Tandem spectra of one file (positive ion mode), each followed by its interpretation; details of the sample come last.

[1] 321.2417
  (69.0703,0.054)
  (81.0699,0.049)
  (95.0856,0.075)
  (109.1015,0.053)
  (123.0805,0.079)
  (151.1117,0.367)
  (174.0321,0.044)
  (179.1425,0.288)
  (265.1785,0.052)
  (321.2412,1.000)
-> Ion formula C20H33O3+; adduct and structure open. RT 6.4 min.
Peak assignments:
- m/z 69.0703 C5H9+
- m/z 81.0699 C6H9+
- m/z 95.0856 C7H11+
- m/z 109.1015 C8H13+
- m/z 123.0805 C8H11O+
- m/z 151.1117 C10H15O+
- m/z 179.1425 C12H19O+
- m/z 265.1785 C16H25O3+ loss of C4H8
- m/z 321.2412 precursor

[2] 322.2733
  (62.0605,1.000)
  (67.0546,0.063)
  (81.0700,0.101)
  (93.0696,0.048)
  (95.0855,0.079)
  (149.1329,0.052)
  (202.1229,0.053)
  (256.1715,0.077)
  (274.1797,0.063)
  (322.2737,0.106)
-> Level 3: NAE 18:3 | C20H35NO2 | [M+H]+. RT 5.6 min.
Peak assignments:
- m/z 62.0605 C2H8NO+
- m/z 67.0546 C5H7+
- m/z 81.0700 C6H9+
- m/z 93.0696 C7H9+
- m/z 95.0855 C7H11+
- m/z 149.1329 C11H17+
- m/z 322.2737 precursor

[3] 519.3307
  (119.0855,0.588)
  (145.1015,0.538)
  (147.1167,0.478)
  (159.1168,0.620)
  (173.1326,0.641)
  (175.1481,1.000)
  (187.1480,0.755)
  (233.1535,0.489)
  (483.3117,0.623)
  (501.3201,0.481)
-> Ion formula probably C30H47O7+. RT 4.5 min.
Peak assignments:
- m/z 119.0855 C9H11+
- m/z 145.1015 C11H13+
- m/z 147.1167 C11H15+
- m/z 159.1168 C12H15+
- m/z 173.1326 C13H17+
- m/z 175.1481 C13H19+
- m/z 187.1480 C14H19+
- m/z 233.1535 C15H21O2+
- m/z 483.3117 C30H43O5+ loss of 2 H2O
- m/z 501.3201 C30H45O6+ loss of H2O

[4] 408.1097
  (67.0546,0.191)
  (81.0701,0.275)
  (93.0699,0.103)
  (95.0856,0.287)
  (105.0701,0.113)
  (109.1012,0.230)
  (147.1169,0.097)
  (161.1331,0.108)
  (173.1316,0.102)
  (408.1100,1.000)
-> Likely formula C18H19N5O3S ([M+Na]+, ion C18H19N5NaO3S+). Class: Benzene and substituted derivatives. This ion alone may not settle the call. RT 5.1 min.
Peak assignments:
- m/z 67.0546 C5H7+
- m/z 81.0701 C6H9+
- m/z 93.0699 C7H9+
- m/z 95.0856 C7H11+
- m/z 105.0701 C8H9+
- m/z 109.1012 C8H13+
- m/z 147.1169 C11H15+
- m/z 161.1331 C12H17+
- m/z 173.1316 C13H17+
- m/z 408.1100 precursor

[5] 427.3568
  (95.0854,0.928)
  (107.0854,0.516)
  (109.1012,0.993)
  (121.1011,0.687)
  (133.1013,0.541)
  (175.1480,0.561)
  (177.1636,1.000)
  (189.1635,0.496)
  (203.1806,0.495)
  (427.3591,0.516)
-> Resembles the [M+H-H2O]+ spectrum of 24(S)-hydroxycholesterol (CC(C)C(O)CCC(C)C1CCC2C3CC=C4CC(O)CCC4(C)C3CCC12C, m/z 385.3465); the precursor differs by +C2H2O. (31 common, 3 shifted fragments) That gives C29H47O2+. The formula is firmer than the structure. RT 7.1 min.
Peak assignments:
- m/z 95.0854 C7H11+
- m/z 107.0854 C8H11+
- m/z 109.1012 C8H13+
- m/z 121.1011 C9H13+
- m/z 133.1013 C10H13+
- m/z 175.1480 C13H19+
- m/z 177.1636 C13H21+
- m/z 189.1635 C14H21+
- m/z 427.3591 precursor

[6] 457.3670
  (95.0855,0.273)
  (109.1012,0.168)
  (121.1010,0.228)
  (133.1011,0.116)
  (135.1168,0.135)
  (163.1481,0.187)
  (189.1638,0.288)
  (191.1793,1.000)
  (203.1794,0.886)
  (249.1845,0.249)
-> Likely formula C30H48O3 ([M+H]+, ion C30H49O3+). Class: Prenol lipids. RT 7.4 min.
Candidates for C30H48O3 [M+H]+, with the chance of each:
- Oleanolic acid, CC1(C)CCC2(C(=O)O)CCC3(C)C(=CCC4C5(C)CCC(O)C(C)(C)C5CCC43C)C2C1: 30%
- Ursolic acid, CC1CCC2(C(=O)O)CCC3(C)C(=CCC4C5(C)CCC(O)C(C)(C)C5CCC43C)C2C1C: 15%
- CC(C)=C1CCC2(C(=O)O)CCC3(C)C(CCC4C5(C)CCC(O)C(C)(C)C5CCC43C)C12: 8%
- 28-oxoallobetulin, CC1(C)CCC23CCC4(C)C(CCC5C6(C)CCC(O)C(C)(C)C6CCC54C)C2C1OC3=O: 4%
- Maprounic acid, CC1(C)CCC2(C(=O)O)CC=C3C(C)(CCC4C3(C)CCC3C(C)(C)C(O)CCC43C)C2C1: 3%
- other: 40%
Peak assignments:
- m/z 95.0855 C7H11+
- m/z 109.1012 C8H13+
- m/z 121.1010 C9H13+
- m/z 133.1011 C10H13+
- m/z 135.1168 C10H15+
- m/z 163.1481 C12H19+
- m/z 189.1638 C14H21+
- m/z 191.1793 C14H23+
- m/z 203.1794 C15H23+
- m/z 249.1845 C16H25O2+

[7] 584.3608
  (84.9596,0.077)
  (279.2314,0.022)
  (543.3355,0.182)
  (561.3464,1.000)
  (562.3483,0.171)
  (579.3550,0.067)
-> Not annotated. RT 7.1 min.

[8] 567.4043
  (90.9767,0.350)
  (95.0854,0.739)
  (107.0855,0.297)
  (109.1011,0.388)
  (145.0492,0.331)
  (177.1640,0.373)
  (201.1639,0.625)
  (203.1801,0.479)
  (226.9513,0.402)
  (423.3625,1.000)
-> Ion formula C36H55O5+; adduct and structure open. Class: Prenol lipids. RT 7.6 min.
Peak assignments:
- m/z 95.0854 C7H11+
- m/z 107.0855 C8H11+
- m/z 109.1011 C8H13+
- m/z 145.0492 C6H9O4+
- m/z 177.1640 C13H21+
- m/z 201.1639 C15H21+
- m/z 203.1801 C15H23+
- m/z 423.3625 C30H47O+

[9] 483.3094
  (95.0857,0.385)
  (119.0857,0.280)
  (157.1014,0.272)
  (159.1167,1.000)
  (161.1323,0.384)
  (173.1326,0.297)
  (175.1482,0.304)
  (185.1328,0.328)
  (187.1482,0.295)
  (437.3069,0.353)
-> Ion formula C30H43O5+; adduct and structure open. RT 5.4 min.
Peak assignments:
- m/z 95.0857 C7H11+
- m/z 119.0857 C9H11+
- m/z 157.1014 C12H13+
- m/z 159.1167 C12H15+
- m/z 161.1323 C12H17+
- m/z 173.1326 C13H17+
- m/z 175.1482 C13H19+
- m/z 185.1328 C14H17+
- m/z 187.1482 C14H19+
- m/z 437.3069 C29H41O3+ loss of CH2O2

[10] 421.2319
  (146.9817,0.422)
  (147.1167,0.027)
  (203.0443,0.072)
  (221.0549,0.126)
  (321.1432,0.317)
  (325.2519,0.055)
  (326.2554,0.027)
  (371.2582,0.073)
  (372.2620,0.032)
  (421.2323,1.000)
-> Neutral formula C18H39O7P ([M+Na]+); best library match Tri(butoxyethyl)phosphate, SMILES CCCCOCCOP(=O)(OCCOCCCC)OCCOCCCC. Compound class: Organic acids and derivatives > Organic phosphoric acids and derivatives. RT 6.5 min.
Peak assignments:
- m/z 146.9817 C2H5NaO4P+
- m/z 203.0443 C6H13NaO4P+
- m/z 221.0549 C6H15NaO5P+
- m/z 321.1432 C12H27NaO6P+
- m/z 421.2323 precursor

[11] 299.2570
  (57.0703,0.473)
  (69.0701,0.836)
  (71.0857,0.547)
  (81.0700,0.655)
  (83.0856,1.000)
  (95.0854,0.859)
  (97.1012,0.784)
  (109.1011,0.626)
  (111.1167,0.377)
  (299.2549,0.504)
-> Unassigned. RT 7.0 min.

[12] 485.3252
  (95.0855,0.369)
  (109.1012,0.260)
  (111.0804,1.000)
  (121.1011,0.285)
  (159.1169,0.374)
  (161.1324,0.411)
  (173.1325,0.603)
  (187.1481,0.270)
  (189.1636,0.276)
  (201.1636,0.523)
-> Ion formula C30H45O5+; adduct and structure open. Class: Prenol lipids. RT 4.6 min.
Peak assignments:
- m/z 95.0855 C7H11+
- m/z 109.1012 C8H13+
- m/z 111.0804 C7H11O+
- m/z 121.1011 C9H13+
- m/z 159.1169 C12H15+
- m/z 161.1324 C12H17+
- m/z 173.1325 C13H17+
- m/z 187.1481 C14H19+
- m/z 189.1636 C14H21+
- m/z 201.1636 C15H21+

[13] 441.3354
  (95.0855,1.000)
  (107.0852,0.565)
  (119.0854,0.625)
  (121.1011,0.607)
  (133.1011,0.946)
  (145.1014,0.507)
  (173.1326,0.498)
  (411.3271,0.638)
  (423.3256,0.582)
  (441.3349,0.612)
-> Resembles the [M+H]+ spectrum of a known compound (CC(=CCCC(C)C1CCC2(C)C3=CCC4C(C)(C)C(=O)CCC4(C)C3CCC12C)C(=O)O, m/z 455.3520); the precursor differs by -CH2. 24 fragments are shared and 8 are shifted. That gives C29H44O3 ([M+H]+). Likely change: one CH2 fewer (demethylated form or lower homolog). The scaffold is a hypothesis. RT 6.2 min.
Peak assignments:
- m/z 95.0855 C7H11+
- m/z 107.0852 C8H11+
- m/z 119.0854 C9H11+
- m/z 121.1011 C9H13+
- m/z 133.1011 C10H13+
- m/z 145.1014 C11H13+
- m/z 173.1326 C13H17+
- m/z 423.3256 C29H43O2+ loss of H2O
- m/z 441.3349 precursor

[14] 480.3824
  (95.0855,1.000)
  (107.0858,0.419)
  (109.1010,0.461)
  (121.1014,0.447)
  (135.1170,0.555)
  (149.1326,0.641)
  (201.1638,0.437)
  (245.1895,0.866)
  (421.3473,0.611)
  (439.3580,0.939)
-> Ion formula probably C32H50NO2+. RT 7.3 min.
Peak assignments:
- m/z 95.0855 C7H11+
- m/z 107.0858 C8H11+
- m/z 109.1010 C8H13+
- m/z 121.1014 C9H13+
- m/z 135.1170 C10H15+
- m/z 149.1326 C11H17+
- m/z 201.1638 C15H21+
- m/z 245.1895 C17H25O+
- m/z 421.3473 C30H45O+ loss of C2H5NO
- m/z 439.3580 C30H47O2+ loss of C2H3N

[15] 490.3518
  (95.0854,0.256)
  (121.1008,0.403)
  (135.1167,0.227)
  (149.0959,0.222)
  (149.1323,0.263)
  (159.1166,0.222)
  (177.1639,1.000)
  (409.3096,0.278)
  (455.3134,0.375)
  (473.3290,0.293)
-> Ion formula C29H48NO5+; adduct and structure open. RT 5.3 min.
Peak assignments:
- m/z 95.0854 C7H11+
- m/z 121.1008 C9H13+
- m/z 135.1167 C10H15+
- m/z 149.0959 C10H13O+
- m/z 149.1323 C11H17+
- m/z 159.1166 C12H15+
- m/z 177.1639 C13H21+
- m/z 409.3096 C28H41O2+ loss of CH7NO3
- m/z 455.3134 C29H43O4+ loss of H2O + NH3

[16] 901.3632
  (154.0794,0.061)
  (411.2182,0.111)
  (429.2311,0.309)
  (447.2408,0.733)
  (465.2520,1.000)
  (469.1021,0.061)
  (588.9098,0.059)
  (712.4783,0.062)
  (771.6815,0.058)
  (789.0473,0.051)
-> Unassigned. RT 4.5 min.

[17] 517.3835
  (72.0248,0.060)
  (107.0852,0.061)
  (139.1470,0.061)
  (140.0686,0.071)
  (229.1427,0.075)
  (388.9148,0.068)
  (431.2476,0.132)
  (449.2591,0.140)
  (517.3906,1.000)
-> No confident match or formula. RT 5.7 min.

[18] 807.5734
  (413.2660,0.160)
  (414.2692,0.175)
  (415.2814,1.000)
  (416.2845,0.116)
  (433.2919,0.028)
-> Ion formula C48H80NaO8+; adduct and structure open. RT 5.8 min.
Peak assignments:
- m/z 413.2660 C24H38NaO4+
- m/z 415.2814 C24H40NaO4+

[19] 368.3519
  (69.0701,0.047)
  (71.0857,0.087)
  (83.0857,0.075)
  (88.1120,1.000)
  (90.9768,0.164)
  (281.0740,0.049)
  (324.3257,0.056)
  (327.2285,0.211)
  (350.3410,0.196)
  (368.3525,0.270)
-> Likely formula C23H45NO2 ([M+H]+, ion C23H46NO2+). RT 7.2 min.
Peak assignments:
- m/z 69.0701 C5H9+
- m/z 71.0857 C5H11+
- m/z 83.0857 C6H11+
- m/z 88.1120 C5H14N+
- m/z 324.3257 C21H42NO+ loss of C2H4O
- m/z 350.3410 C23H44NO+ loss of H2O
- m/z 368.3525 precursor

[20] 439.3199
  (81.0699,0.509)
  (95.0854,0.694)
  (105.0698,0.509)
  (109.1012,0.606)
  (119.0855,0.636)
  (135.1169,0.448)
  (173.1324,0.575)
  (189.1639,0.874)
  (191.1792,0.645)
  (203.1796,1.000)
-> Level 3: related to the [M+H]+ ion of a known compound, CC(=CCCC(C)C1CCC2(C)C3=CCC4C(C)(C)C(=O)CCC4(C)C3CCC12C)C(=O)O, with -CH4 (-16.0313 Da). 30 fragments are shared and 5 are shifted. That gives C29H42O3 ([M+H]+). Treat the relationship as a lead only. RT 5.9 min.
Peak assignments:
- m/z 81.0699 C6H9+
- m/z 95.0854 C7H11+
- m/z 105.0698 C8H9+
- m/z 109.1012 C8H13+
- m/z 119.0855 C9H11+
- m/z 135.1169 C10H15+
- m/z 173.1324 C13H17+
- m/z 189.1639 C14H21+
- m/z 203.1796 C15H23+

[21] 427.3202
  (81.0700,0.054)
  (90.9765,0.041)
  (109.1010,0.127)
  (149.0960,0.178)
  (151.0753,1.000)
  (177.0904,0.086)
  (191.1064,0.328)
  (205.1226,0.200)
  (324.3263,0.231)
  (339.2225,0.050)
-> Ion formula C28H43O3+; adduct and structure open. Class: Prenol lipids. RT 6.9 min.
Peak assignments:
- m/z 81.0700 C6H9+
- m/z 109.1010 C8H13+
- m/z 149.0960 C10H13O+
- m/z 151.0753 C9H11O2+
- m/z 177.0904 C11H13O2+
- m/z 191.1064 C12H15O2+
- m/z 205.1226 C13H17O2+

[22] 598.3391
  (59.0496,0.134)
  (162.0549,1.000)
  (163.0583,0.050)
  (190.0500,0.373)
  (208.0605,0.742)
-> Not annotated. RT 5.2 min.

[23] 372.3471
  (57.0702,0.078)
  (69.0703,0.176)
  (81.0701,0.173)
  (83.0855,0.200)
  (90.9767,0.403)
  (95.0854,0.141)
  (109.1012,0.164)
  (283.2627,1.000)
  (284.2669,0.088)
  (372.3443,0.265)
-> Ion formula C22H46NO3+; adduct and structure open. RT 6.6 min.
Candidates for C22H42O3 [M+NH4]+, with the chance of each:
- 6-heptadecyl-4-hydroxyoxan-2-one, CCCCCCCCCCCCCCCCCC1CC(O)CC(=O)O1: 10%
- other: 90%
Peak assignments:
- m/z 57.0702 C4H9+
- m/z 69.0703 C5H9+
- m/z 81.0701 C6H9+
- m/z 83.0855 C6H11+
- m/z 95.0854 C7H11+
- m/z 109.1012 C8H13+
- m/z 283.2627 C18H35O2+ loss of C4H11NO
- m/z 372.3443 precursor

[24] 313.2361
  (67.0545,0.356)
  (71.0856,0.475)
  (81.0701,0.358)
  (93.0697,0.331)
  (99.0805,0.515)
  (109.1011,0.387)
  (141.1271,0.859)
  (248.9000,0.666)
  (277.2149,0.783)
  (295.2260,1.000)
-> Ion formula C18H33O4+; adduct and structure open. RT 4.8 min.
Candidates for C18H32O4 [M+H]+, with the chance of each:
- CCCCCC(=O)CCCC(=O)CCCCCCCC(=O)O (in silico): 8%
- other: 92%
Peak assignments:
- m/z 67.0545 C5H7+
- m/z 71.0856 C5H11+
- m/z 81.0701 C6H9+
- m/z 93.0697 C7H9+
- m/z 99.0805 C6H11O+
- m/z 109.1011 C8H13+
- m/z 141.1271 C9H17O+
- m/z 277.2149 C18H29O2+ loss of 2 H2O
- m/z 295.2260 C18H31O3+ loss of H2O

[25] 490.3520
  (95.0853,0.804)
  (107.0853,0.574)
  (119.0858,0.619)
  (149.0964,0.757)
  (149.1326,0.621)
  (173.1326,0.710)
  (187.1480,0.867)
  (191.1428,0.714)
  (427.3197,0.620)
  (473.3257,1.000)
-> Likely formula C29H44O5 ([M+NH4]+, ion C29H48NO5+). RT 5.0 min.
Peak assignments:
- m/z 95.0853 C7H11+
- m/z 107.0853 C8H11+
- m/z 119.0858 C9H11+
- m/z 149.0964 C10H13O+
- m/z 149.1326 C11H17+
- m/z 173.1326 C13H17+
- m/z 187.1480 C14H19+
- m/z 191.1428 C13H19O+
- m/z 427.3197 C28H43O3+ loss of CH5NO2
- m/z 473.3257 C29H45O5+ loss of NH3

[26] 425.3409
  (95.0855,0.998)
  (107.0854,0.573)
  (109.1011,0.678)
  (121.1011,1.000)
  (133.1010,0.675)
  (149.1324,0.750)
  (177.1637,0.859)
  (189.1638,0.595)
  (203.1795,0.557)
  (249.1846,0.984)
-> Not annotated. RT 6.3 min.

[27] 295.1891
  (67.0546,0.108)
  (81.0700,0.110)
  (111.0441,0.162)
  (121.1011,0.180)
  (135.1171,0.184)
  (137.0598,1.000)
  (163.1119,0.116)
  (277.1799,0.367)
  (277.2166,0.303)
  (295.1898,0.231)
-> Ion formula C17H27O4+; adduct and structure open. RT 5.1 min.
Peak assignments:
- m/z 67.0546 C5H7+
- m/z 81.0700 C6H9+
- m/z 111.0441 C6H7O2+
- m/z 121.1011 C9H13+
- m/z 135.1171 C10H15+
- m/z 137.0598 C8H9O2+
- m/z 163.1119 C11H15O+
- m/z 277.1799 C17H25O3+ loss of H2O
- m/z 295.1898 precursor

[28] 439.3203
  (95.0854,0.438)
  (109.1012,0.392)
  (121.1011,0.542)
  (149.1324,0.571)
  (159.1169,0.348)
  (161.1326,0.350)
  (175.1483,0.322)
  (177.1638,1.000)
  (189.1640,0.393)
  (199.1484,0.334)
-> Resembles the [M+H-H2O]+ spectrum of 3-Hydroxy-11-ursen-28,13-olide (CC1CCC23CCC4(C)C5(C)CCC6C(C)(C)C(O)CCC6(C)C5C=CC4(OC2=O)C3C1C, m/z 437.3414); the precursor differs by +O -CH2. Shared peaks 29, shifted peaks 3. Ion formula C29H43O3+. The formula is firmer than the structure. RT 6.9 min.
Peak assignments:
- m/z 95.0854 C7H11+
- m/z 109.1012 C8H13+
- m/z 121.1011 C9H13+
- m/z 149.1324 C11H17+
- m/z 159.1169 C12H15+
- m/z 161.1326 C12H17+
- m/z 175.1483 C13H19+
- m/z 177.1638 C13H21+
- m/z 189.1640 C14H21+
- m/z 199.1484 C15H19+

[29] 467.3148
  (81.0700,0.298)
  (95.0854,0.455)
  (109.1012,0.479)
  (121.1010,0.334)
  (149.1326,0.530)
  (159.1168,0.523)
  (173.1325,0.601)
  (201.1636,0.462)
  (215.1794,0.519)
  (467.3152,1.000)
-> Level 3: related to the [M+H-H2O]+ ion of enoxolone, CC1(C(=O)O)CCC2(C)CCC3(C)C(=CC(=O)C4C5(C)CCC(O)C(C)(C)C5CCC43C)C2C1, with +O -H2 (+13.9793 Da). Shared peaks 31, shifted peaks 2. Ion formula C30H43O4+. The formula is firmer than the structure. RT 4.6 min.
Peak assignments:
- m/z 81.0700 C6H9+
- m/z 95.0854 C7H11+
- m/z 109.1012 C8H13+
- m/z 121.1010 C9H13+
- m/z 149.1326 C11H17+
- m/z 159.1168 C12H15+
- m/z 173.1325 C13H17+
- m/z 201.1636 C15H21+
- m/z 467.3152 precursor

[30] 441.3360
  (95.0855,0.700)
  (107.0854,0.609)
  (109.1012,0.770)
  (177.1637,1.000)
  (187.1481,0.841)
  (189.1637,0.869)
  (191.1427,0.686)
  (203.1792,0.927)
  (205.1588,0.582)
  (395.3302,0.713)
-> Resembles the [M+H-H2O]+ spectrum of a known compound (C=C(C)C1CCC2(C(=O)O)CCC3(C)C(CCC4C5(C)CCC(=O)C(C)(C)C5C(O)CC43C)C12, m/z 453.3363); the precursor differs by -C. 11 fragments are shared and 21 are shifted. That gives C29H45O3+. The link is tentative. RT 7.6 min.
Peak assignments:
- m/z 95.0855 C7H11+
- m/z 107.0854 C8H11+
- m/z 109.1012 C8H13+
- m/z 177.1637 C13H21+
- m/z 187.1481 C14H19+
- m/z 189.1637 C14H21+
- m/z 203.1792 C15H23+
- m/z 205.1588 C14H21O+
- m/z 395.3302 C28H43O+ loss of CH2O2

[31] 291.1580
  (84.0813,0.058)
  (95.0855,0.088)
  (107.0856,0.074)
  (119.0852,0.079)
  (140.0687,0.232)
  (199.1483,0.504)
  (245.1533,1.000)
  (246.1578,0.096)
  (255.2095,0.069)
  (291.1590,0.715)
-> Ion formula C17H23O4+; adduct and structure open. RT 4.5 min.
Peak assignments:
- m/z 95.0855 C7H11+
- m/z 107.0856 C8H11+
- m/z 119.0852 C9H11+
- m/z 199.1483 C15H19+ loss of C2H4O4
- m/z 245.1533 C16H21O2+ loss of CH2O2
- m/z 291.1590 precursor

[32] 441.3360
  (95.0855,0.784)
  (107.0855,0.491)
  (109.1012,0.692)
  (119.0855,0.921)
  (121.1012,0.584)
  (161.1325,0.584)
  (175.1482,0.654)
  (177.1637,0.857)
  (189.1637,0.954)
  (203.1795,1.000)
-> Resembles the [M+H-H2O]+ spectrum of Ursolic acid (CC1CCC2(C(=O)O)CCC3(C)C(=CCC4C5(C)CCC(O)C(C)(C)C5CCC43C)C2C1C, m/z 439.3571); the precursor differs by +O -CH2. 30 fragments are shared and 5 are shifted. Ion formula C29H45O3+. The scaffold is a hypothesis. RT 5.5 min.
Peak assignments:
- m/z 95.0855 C7H11+
- m/z 107.0855 C8H11+
- m/z 109.1012 C8H13+
- m/z 119.0855 C9H11+
- m/z 121.1012 C9H13+
- m/z 161.1325 C12H17+
- m/z 175.1482 C13H19+
- m/z 177.1637 C13H21+
- m/z 189.1637 C14H21+
- m/z 203.1795 C15H23+

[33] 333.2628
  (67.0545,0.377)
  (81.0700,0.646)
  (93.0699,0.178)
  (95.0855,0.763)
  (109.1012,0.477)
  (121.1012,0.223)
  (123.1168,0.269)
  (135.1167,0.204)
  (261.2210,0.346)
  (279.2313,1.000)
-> Level 3: related to the [M+H]+ ion of 13,14-dihydro Prostaglandin F1-alpha, CCCCCC(O)CCC1C(O)CC(O)C1CCCCCCC(=O)O, with -C2H2 (-26.0157 Da). 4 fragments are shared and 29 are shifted. That gives C18H36O5 ([M+H]+). Suggests C2H2 fewer. Treat the relationship as a lead only. RT 4.4 min.
Peak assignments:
- m/z 67.0545 C5H7+
- m/z 81.0700 C6H9+
- m/z 93.0699 C7H9+
- m/z 95.0855 C7H11+
- m/z 109.1012 C8H13+
- m/z 121.1012 C9H13+
- m/z 123.1168 C9H15+
- m/z 135.1167 C10H15+
- m/z 261.2210 C18H29O+ loss of H8O4
- m/z 279.2313 C18H31O2+ loss of 3 H2O

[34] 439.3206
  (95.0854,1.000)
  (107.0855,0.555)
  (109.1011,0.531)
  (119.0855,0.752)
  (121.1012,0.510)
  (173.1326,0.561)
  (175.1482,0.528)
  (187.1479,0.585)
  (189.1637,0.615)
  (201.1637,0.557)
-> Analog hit: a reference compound | CC(=CCCC(C)C1CCC2(C)C3=CCC4C(C)(C)C(=O)CCC4(C)C3CCC12C)C(=O)O | [M+H]+ | delta -16.0313 | -CH4. (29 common, 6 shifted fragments) Likely C29H42O3, observed as [M+H]+. The formula is firmer than the structure. RT 5.2 min.
Peak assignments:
- m/z 95.0854 C7H11+
- m/z 107.0855 C8H11+
- m/z 109.1011 C8H13+
- m/z 119.0855 C9H11+
- m/z 121.1012 C9H13+
- m/z 173.1326 C13H17+
- m/z 175.1482 C13H19+
- m/z 187.1479 C14H19+
- m/z 189.1637 C14H21+
- m/z 201.1637 C15H21+

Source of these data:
Species: Mus musculus
Mass spectrometer: Q Exactive
Preparation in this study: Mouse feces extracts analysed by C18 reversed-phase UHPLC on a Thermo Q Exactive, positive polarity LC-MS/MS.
This injection: genotype: wild type; medium: normal chow diet; material: feces
Project: SEED - Fpr1
Tags: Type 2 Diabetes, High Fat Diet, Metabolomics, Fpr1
